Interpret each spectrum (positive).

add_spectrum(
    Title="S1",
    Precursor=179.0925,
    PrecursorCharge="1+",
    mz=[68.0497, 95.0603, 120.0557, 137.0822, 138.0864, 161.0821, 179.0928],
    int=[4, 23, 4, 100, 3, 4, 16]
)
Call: Ion formula C8H11N4O+; adduct and structure open. Retention 3 s.
Annotated peaks: 179.0928: C8H11N4O+ precursor | 137.0822: C6H9N4+ (loss of C2H2O) | 120.0557: C6H6N3+ (loss of C2H5NO) | 95.0603: C5H7N2+ (loss of C3H4N2O) | 68.0497: C4H6N+

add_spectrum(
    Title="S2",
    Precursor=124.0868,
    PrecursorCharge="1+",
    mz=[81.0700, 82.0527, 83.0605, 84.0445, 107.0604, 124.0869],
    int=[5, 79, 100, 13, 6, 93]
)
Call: Ion formula C6H10N3+; adduct and structure open. Retention 3 s.
Annotated peaks: 124.0869: C6H10N3+ precursor | 107.0604: C6H7N2+ (loss of NH3) | 83.0605: C4H7N2+ (loss of C2H3N)

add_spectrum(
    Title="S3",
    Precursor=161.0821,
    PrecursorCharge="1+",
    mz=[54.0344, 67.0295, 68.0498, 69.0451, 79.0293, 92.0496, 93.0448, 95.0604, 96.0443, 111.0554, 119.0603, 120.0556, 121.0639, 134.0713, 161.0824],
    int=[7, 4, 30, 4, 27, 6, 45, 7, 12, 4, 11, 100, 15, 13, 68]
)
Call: Ion formula C8H9N4+; adduct and structure open. Retention 4 s.
Annotated peaks: 161.0824: C8H9N4+ precursor | 134.0713: C7H8N3+ (loss of HCN) | 121.0639: C6H7N3+• | 120.0556: C6H6N3+ (loss of C2H3N) | 119.0603: C7H7N2+ (loss of CH2N2) | 95.0604: C5H7N2+ (loss of C3H2N2) | 93.0448: C5H5N2+ (loss of C3H4N2) | 92.0496: C6H6N+ (loss of C2H3N3) | 79.0293: C4H3N2+ (loss of C4H6N2) | 69.0451: C3H5N2+ (loss of C5H4N2) | 68.0498: C4H6N+ (loss of C4H3N3) | 54.0344: C3H4N+

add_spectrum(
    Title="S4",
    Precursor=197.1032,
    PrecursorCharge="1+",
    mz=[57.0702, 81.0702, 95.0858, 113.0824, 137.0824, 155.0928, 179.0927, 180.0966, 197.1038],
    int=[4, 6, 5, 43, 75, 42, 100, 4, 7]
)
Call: Ion C8H13N4O2+, likely [M+H]+ of C8H12N4O2; structure open. Retention 4 s.
Annotated peaks: 197.1038: C8H13N4O2+ precursor | 179.0927: C8H11N4O+ (loss of H2O) | 155.0928: C6H11N4O+ (loss of C2H2O) | 137.0824: C6H9N4+ (loss of C2H4O2) | 113.0824: C4H9N4+ (loss of C4H4O2) | 81.0702: C6H9+ | 57.0702: C4H9+

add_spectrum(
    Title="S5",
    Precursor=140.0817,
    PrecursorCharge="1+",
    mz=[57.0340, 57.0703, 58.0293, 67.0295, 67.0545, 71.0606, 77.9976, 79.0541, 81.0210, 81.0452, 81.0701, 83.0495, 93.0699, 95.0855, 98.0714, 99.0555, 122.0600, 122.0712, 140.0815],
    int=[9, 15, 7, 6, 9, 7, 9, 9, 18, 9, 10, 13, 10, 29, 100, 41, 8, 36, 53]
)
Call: Ion formula C6H10N3O+; adduct and structure open. Class: Organonitrogen compounds. Retention 5 s.
Annotated peaks: 140.0815: C6H10N3O+ precursor | 122.0712: C6H8N3+ (loss of H2O) | 99.0555: C4H7N2O+ (loss of C2H3N) | 98.0714: C4H8N3+ (loss of C2H2O) | 83.0495: C5H7O+ (loss of CH3N3) | 81.0452: C4H5N2+ (loss of C2H5NO) | 81.0210: C4H3NO+• | 71.0606: C3H7N2+ (loss of C3H3NO) | 67.0545: C5H7+ (loss of CH3N3O) | 67.0295: C3H3N2+ (loss of C3H7NO) | 58.0293: C2H4NO+ (loss of C4H6N2) | 57.0703: C4H9+ (loss of C2HN3O) | 57.0340: C3H5O+ (loss of C3H5N3)

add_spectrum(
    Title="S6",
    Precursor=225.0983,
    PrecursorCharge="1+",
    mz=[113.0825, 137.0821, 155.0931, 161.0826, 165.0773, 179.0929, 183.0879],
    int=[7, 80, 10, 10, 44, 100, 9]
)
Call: Ion C9H13N4O3+, likely [M+H]+ of C9H12N4O3; structure open. Retention 6 s.
Annotated peaks: 183.0879: C7H11N4O2+ (loss of C2H2O) | 179.0929: C8H11N4O+ (loss of CH2O2) | 165.0773: C7H9N4O+ (loss of C2H4O2) | 161.0826: C8H9N4+ (loss of CH2O2 + H2O) | 155.0931: C6H11N4O+ (loss of C3H2O2) | 137.0821: C6H9N4+ (loss of C3H4O3) | 113.0825: C4H9N4+

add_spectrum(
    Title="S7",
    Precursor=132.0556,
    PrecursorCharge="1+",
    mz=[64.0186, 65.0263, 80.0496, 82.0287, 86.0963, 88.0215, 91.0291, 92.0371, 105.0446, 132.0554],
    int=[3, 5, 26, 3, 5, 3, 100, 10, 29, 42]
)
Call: Ion formula C7H6N3+; adduct and structure open. Retention 6 s.
Annotated peaks: 132.0554: C7H6N3+ precursor | 105.0446: C6H5N2+ (loss of HCN) | 92.0371: C5H4N2+• | 91.0291: C5H3N2+ (loss of C2H3N)

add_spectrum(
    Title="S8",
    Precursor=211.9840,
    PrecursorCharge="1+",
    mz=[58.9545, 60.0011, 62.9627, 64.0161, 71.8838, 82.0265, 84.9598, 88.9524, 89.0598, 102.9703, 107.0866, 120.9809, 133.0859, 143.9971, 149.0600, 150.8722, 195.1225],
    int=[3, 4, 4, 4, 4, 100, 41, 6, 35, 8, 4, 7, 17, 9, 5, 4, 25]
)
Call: No confident match or formula. Retention 11 s.

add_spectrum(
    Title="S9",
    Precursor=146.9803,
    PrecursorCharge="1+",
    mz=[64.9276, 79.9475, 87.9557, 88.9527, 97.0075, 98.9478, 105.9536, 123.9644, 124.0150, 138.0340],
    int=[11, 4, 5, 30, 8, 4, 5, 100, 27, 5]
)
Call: No confident match or formula. Retention 113 s.

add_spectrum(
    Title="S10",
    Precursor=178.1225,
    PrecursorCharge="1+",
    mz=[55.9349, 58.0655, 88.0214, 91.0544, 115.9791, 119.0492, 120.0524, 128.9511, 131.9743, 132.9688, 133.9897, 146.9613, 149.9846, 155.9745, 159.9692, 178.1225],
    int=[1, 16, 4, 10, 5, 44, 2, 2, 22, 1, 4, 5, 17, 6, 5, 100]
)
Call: Ion formula C11H16NO+; adduct and structure open. Retention 116 s.
Structure candidates for C11H16NO [M]+, most likely first: (2-formylphenyl)methyl-trimethylazanium, C[N+](C)(C)Cc1ccccc1C=O (0.30) | (3-formylphenyl)methyl-trimethylazanium, C[N+](C)(C)Cc1cccc(C=O)c1 (0.27) | trimethyl(phenacyl)azanium, C[N+](C)(C)CC(=O)c1ccccc1 (0.10) | (4-formylphenyl)methyl-trimethylazanium, C[N+](C)(C)Cc1ccc(C=O)cc1 (0.08) | none of these (0.25)
Annotated peaks: 178.1225: C11H16NO+ precursor | 119.0492: C8H7O+ (loss of C3H9N) | 91.0544: C7H7+ (loss of C4H9NO) | 58.0655: C3H8N+

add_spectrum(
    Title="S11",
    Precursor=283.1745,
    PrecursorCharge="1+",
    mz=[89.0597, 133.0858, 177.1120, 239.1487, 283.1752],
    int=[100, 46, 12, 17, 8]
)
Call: C12H26O7, seen as [M+H]+. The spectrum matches Hexaethylene glycol, OCCOCCOCCOCCOCCOCCO (MSI level 2). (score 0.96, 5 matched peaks). Retention 118 s.
Annotated peaks: 283.1752: C12H27O7+ precursor | 239.1487: C10H23O6+ (loss of C2H4O) | 177.1120: C8H17O4+ (*CCOCCOCCOCCO) | 133.0858: C6H13O3+ (*CCOCCOCCO) | 89.0597: C4H9O2+ (*CCOCCO)

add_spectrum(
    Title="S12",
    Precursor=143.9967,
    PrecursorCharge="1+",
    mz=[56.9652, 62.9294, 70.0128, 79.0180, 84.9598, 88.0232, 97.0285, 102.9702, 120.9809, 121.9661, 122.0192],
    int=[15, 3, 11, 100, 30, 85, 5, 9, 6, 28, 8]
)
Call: Unknown. Retention 121 s.

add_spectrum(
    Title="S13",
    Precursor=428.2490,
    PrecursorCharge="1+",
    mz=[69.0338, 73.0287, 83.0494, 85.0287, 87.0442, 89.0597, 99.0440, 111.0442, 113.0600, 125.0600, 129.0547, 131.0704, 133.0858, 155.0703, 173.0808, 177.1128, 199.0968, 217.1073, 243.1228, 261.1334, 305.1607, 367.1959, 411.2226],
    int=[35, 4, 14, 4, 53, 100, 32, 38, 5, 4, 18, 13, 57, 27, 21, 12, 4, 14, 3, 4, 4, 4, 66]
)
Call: Ion C18H38NO10+, likely [M+NH4]+ of C18H34O10; structure open. Retention 121 s.
Annotated peaks: 411.2226: C18H35O10+ (loss of NH3) | 217.1073: C10H17O5+ | 199.0968: C10H15O4+ | 177.1128: C8H17O4+ | 173.0808: C8H13O4+ | 155.0703: C8H11O3+ | 133.0858: C6H13O3+ | 131.0704: C6H11O3+ | 129.0547: C6H9O3+ | 113.0600: C6H9O2+ | 111.0442: C6H7O2+ | 99.0440: C5H7O2+ | 89.0597: C4H9O2+ | 87.0442: C4H7O2+ | 85.0287: C4H5O2+ | 83.0494: C5H7O+ | 73.0287: C3H5O2+ | 69.0338: C4H5O+

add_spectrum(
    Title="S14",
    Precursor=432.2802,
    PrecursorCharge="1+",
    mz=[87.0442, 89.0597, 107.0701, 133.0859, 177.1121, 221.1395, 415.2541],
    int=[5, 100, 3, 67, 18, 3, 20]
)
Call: Nonaethylene glycol, OCCOCCOCCOCCOCCOCCOCCOCCOCCO or a close isomer (C18H38O10, [M+NH4]+). Retention 122 s.
Structure candidates for C18H38O10 [M+NH4]+, most likely first: Nonaethylene glycol, OCCOCCOCCOCCOCCOCCOCCOCCOCCO (0.44) | none of these (0.56)
Annotated peaks: 415.2541: C18H39O10+ (loss of NH3) | 177.1121: C8H17O4+ | 133.0859: C6H13O3+ | 89.0597: C4H9O2+ | 87.0442: C4H7O2+

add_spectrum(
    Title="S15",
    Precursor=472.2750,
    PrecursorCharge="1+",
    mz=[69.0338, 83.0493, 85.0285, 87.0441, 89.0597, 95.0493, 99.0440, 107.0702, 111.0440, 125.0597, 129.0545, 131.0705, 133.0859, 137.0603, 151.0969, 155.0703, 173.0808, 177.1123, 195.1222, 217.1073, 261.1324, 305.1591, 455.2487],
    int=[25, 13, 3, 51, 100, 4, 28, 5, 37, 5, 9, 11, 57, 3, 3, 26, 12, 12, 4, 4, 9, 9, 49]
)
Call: Ion C20H42NO11+, likely [M+NH4]+ of C20H38O11; structure open. Retention 122 s.
Structure candidates for C20H38O11 [M+NH4]+, most likely first: OCCOCCOCCOCCOC1COC2C(OCCOCCOCCO)COC12 (in silico) (0.12) | OCCOCCOCCOCCOC=COC=COCCOCCOCCOCCO (in silico) (0.03) | none of these (0.85)
Annotated peaks: 455.2487: C20H39O11+ (loss of NH3) | 177.1123: C8H17O4+ | 173.0808: C8H13O4+ | 155.0703: C8H11O3+ | 133.0859: C6H13O3+ | 131.0705: C6H11O3+ | 129.0545: C6H9O3+ | 125.0597: C7H9O2+ | 111.0440: C6H7O2+ | 107.0702: C4H11O3+ | 99.0440: C5H7O2+ | 89.0597: C4H9O2+ | 87.0441: C4H7O2+ | 83.0493: C5H7O+ | 69.0338: C4H5O+

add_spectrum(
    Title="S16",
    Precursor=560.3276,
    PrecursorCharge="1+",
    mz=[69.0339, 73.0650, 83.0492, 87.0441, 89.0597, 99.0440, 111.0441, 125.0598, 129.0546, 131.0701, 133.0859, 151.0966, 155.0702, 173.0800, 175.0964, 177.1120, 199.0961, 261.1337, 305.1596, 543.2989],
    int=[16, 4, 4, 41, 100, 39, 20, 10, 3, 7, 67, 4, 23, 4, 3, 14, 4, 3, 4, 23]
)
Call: Ion C24H50NO13+, likely [M+NH4]+ of C24H46O13; structure open. Retention 123 s.
Annotated peaks: 543.2989: C24H47O13+ (loss of NH3) | 305.1596: C14H25O7+ | 199.0961: C10H15O4+ | 177.1120: C8H17O4+ | 155.0702: C8H11O3+ | 133.0859: C6H13O3+ | 131.0701: C6H11O3+ | 125.0598: C7H9O2+ | 111.0441: C6H7O2+ | 99.0440: C5H7O2+ | 89.0597: C4H9O2+ | 87.0441: C4H7O2+ | 83.0492: C5H7O+ | 69.0339: C4H5O+

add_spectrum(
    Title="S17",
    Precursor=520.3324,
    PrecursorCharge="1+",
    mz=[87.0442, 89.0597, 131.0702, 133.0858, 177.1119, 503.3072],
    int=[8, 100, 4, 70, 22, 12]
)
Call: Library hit: undecaethylene glycol; C22H46O12; [M+NH4]+; OCCOCCOCCOCCOCCOCCOCCOCCOCCOCCOCCO. Retention 124 s.
Annotated peaks: 503.3072: C22H47O12+ (loss of NH3) | 177.1119: C8H17O4+ (*CCOCCOCCOCCO) | 133.0858: C6H13O3+ (*CCOCCOCCO) | 131.0702: C6H11O3+ | 89.0597: C4H9O2+ (*CCOCCO) | 87.0442: C4H7O2+

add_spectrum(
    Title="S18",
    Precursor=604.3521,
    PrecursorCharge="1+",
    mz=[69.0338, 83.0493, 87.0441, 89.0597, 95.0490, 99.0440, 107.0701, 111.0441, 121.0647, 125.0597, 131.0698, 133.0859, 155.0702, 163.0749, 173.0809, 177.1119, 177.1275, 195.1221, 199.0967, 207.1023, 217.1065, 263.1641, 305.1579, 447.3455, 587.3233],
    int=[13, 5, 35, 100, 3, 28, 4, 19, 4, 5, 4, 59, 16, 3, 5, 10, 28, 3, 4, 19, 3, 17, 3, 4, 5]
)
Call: Ion C26H54NO14+, likely [M+NH4]+ of C26H50O14; structure open. Retention 124 s.
Annotated peaks: 263.1641: C16H23O3+ | 207.1023: C12H15O3+ | 199.0967: C10H15O4+ | 177.1275: C12H17O+ | 177.1119: C8H17O4+ | 173.0809: C8H13O4+ | 155.0702: C8H11O3+ | 133.0859: C6H13O3+ | 125.0597: C7H9O2+ | 121.0647: C8H9O+ | 111.0441: C6H7O2+ | 99.0440: C5H7O2+ | 89.0597: C4H9O2+ | 87.0441: C4H7O2+ | 83.0493: C5H7O+ | 69.0338: C4H5O+

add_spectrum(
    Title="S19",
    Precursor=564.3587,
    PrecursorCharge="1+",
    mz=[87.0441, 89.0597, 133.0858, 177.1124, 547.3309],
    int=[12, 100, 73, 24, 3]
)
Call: dodecaethylene glycol, C24H50O13, [M+NH4]+, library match (level 2). SMILES OCCOCCOCCOCCOCCOCCOCCOCCOCCOCCOCCOCCO. Retention 125 s.
Annotated peaks: 547.3309: C24H51O13+ (loss of NH3) | 177.1124: C8H17O4+ (*CCOCCOCCOCCO) | 133.0858: C6H13O3+ (*CCOCCOCCO) | 89.0597: C4H9O2+ (*CCOCCO) | 87.0441: C4H7O2+

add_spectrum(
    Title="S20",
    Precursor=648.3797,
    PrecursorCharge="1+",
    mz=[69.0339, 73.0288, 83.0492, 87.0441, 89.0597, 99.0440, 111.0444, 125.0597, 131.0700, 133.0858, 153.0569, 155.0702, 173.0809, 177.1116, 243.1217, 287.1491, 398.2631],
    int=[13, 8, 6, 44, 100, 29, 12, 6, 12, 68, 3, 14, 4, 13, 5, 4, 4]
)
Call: Ion C28H58NO15+, likely [M+NH4]+ of C28H54O15; structure open. Retention 125 s.
Structure candidates for C28H54O15 [M+NH4]+, most likely first: OCCOCCOCCOCCOCCOCCOC1COC2C(OCCOCCOCCOCCOCCO)COC12 (in silico) (0.14) | none of these (0.86)
Annotated peaks: 287.1491: C14H23O6+ | 243.1217: C12H19O5+ | 177.1116: C8H17O4+ | 155.0702: C8H11O3+ | 133.0858: C6H13O3+ | 131.0700: C6H11O3+ | 125.0597: C7H9O2+ | 111.0444: C6H7O2+ | 99.0440: C5H7O2+ | 89.0597: C4H9O2+ | 87.0441: C4H7O2+ | 83.0492: C5H7O+ | 73.0288: C3H5O2+ | 69.0339: C4H5O+

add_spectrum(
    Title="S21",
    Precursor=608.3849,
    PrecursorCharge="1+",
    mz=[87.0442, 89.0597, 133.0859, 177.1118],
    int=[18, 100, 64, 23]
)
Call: HO-PEG13-OH, OCCOCCOCCOCCOCCOCCOCCOCCOCCOCCOCCOCCOCCO or a close isomer (C26H54O14, [M+NH4]+). Retention 125 s.
Structure candidates for C26H54O14 [M+NH4]+, most likely first: HO-PEG13-OH, OCCOCCOCCOCCOCCOCCOCCOCCOCCOCCOCCOCCOCCO (0.48) | none of these (0.52)
Annotated peaks: 177.1118: C8H17O4+ | 133.0859: C6H13O3+ | 89.0597: C4H9O2+ | 87.0442: C4H7O2+

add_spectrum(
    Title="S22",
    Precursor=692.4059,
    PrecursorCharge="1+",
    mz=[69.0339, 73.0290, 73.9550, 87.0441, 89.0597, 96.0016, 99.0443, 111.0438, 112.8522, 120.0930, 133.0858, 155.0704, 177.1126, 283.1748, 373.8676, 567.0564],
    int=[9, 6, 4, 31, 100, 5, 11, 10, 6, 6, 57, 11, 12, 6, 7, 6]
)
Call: Ion C30H62NO16+, likely [M+NH4]+ of C30H58O16; structure open. Retention 126 s.
Annotated peaks: 283.1748: C12H27O7+ | 177.1126: C8H17O4+ | 155.0704: C8H11O3+ | 133.0858: C6H13O3+ | 111.0438: C6H7O2+ | 99.0443: C5H7O2+ | 89.0597: C4H9O2+ | 87.0441: C4H7O2+ | 73.0290: C3H5O2+ | 69.0339: C4H5O+

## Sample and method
Acquired on: Q Exactive
Study design: NIST SRM 1950 human serum was extracted and serially diluted to benchmark feature-based molecular networking. Dilution factors were run in triplicate with control samples, blanks, QCs and washes.
Run details: method: C18 Polar column, Q Exactive, LC-MS/MS; run type: blank
Dataset: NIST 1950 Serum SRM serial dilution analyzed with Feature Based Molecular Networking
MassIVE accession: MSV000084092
